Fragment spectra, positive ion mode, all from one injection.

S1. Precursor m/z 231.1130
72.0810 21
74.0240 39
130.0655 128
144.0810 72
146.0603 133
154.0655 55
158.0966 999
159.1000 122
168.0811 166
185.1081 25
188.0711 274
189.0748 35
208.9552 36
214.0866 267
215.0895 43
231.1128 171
Level 2: Tetrahydroharman-3-carboxylic acid | C13H14N2O2 | [M+H]+ | CC1NC(C(=O)O)Cc2c1[nH]c1ccccc21. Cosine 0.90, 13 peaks. Retention 124 s.

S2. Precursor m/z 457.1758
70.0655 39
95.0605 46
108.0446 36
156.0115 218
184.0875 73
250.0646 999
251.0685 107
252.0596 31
No confident match or formula. Retention 125 s.

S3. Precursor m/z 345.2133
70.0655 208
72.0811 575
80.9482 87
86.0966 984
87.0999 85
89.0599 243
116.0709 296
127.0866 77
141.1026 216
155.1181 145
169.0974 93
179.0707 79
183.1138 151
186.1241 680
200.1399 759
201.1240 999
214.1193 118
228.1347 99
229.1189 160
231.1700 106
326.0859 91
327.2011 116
Likely formula C15H28N4O5 ([M+H]+, ion C15H29N4O5+). Retention 127 s.

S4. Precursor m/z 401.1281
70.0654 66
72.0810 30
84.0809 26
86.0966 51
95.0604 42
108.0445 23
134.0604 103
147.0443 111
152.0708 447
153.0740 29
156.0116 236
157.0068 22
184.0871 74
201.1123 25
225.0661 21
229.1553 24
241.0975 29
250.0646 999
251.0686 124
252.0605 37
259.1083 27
Likely formula C19H20N4O4S ([M+H]+, ion C19H21N4O4S+). Retention 129 s.
Ranked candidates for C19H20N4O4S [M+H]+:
- Cc1ncc(CO)c(CNc2ccc(S(=O)(=O)Nc3ccccn3)cc2)c1O (in silico), p=0.22
- something else, p=0.78

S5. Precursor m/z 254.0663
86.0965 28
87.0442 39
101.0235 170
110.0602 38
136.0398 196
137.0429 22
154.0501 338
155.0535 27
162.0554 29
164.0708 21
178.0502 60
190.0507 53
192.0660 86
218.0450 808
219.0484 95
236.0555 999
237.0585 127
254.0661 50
Ion formula C11H12NO6+; adduct and structure open. Retention 132 s.

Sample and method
Species: Homo sapiens
MS platform: Q Exactive
Study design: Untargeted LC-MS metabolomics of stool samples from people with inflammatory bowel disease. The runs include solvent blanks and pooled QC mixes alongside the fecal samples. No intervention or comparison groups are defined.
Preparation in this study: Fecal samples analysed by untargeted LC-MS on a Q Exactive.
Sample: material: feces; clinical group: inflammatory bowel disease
Data set: IBD Stool Samples Metabolomics
